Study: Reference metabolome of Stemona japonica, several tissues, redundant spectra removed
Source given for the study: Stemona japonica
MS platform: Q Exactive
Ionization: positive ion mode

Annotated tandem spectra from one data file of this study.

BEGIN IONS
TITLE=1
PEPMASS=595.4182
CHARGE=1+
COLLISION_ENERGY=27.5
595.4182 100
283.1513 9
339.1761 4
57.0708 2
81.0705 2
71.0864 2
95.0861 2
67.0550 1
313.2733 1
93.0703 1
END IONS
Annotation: C32H60NaO8+; most likely C32H60O8 as [M+Na]+. No structure assigned. Likely class: Glycerolipids. (p = 0.97)

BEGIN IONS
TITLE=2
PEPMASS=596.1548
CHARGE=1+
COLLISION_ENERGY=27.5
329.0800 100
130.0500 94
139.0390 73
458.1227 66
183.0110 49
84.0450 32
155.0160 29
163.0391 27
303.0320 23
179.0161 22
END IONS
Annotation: C25H30N3O12S+; most likely C25H29N3O12S as [M+H]+. No structure assigned. Likely class: Carboxylic acids and derivatives. (p = 0.99).
Chance of each structure for C25H29N3O12S [M+H]+: NC(CCC(=O)NC(CSc1cc(C2Oc3cc(O)cc(O)c3CC2O)cc(O)c1O)C(=O)NCC(=O)O)C(=O)O (in silico) 6%; NC(CCC(=O)NC(CSc1c(C2Oc3cc(O)cc(O)c3CC2O)ccc(O)c1O)C(=O)NCC(=O)O)C(=O)O (in silico) 5%; other 89%

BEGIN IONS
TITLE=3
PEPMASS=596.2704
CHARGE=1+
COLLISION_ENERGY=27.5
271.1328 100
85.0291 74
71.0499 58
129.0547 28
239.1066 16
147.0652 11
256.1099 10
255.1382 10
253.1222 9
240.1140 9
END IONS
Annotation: C29H42NO12+; most likely C29H38O12 as [M+NH4]+. No structure assigned. (p = 0.99)

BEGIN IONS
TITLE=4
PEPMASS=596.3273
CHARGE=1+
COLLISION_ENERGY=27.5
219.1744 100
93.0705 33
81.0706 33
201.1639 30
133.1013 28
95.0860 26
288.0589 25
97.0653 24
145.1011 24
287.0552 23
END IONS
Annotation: C27H50NO13+; most likely C27H46O13 as [M+NH4]+. No structure assigned. (p = 0.95)

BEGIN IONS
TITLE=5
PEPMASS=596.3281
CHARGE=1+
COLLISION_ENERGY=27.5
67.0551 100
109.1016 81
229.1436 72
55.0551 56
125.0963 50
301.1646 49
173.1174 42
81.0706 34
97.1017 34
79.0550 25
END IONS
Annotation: Fragment formulas: 109.1016 C8H13+, 67.0551 C5H7+. C27H50NO13+; most likely C27H46O13 as [M+NH4]+. No structure assigned. (p = 0.93)

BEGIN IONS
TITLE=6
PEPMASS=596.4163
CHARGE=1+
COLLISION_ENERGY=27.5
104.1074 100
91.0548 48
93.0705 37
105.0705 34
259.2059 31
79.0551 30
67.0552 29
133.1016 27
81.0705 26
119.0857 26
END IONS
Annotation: Ion formula C33H58NO8+; adduct and structure open. (p = 1.00)

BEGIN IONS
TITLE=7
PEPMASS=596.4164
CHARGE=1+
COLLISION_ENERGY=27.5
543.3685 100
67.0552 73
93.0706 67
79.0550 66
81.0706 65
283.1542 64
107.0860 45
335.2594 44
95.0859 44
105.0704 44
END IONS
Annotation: Ion formula C33H58NO8+; adduct and structure open. (p = 0.99)

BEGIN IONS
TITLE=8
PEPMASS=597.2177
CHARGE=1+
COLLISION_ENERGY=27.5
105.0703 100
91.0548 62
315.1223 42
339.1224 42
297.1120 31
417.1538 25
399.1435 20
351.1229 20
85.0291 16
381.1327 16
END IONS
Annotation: Assigned ions: 417.1538 C22H25O8+, 339.1224 C20H19O5+, 315.1223 C18H19O5+, 297.1120 C18H17O4+, 105.0703 C8H9+, 91.0548 C7H7+. C28H37O14+; most likely C28H36O14 as [M+H]+. No structure assigned. (p = 0.98)
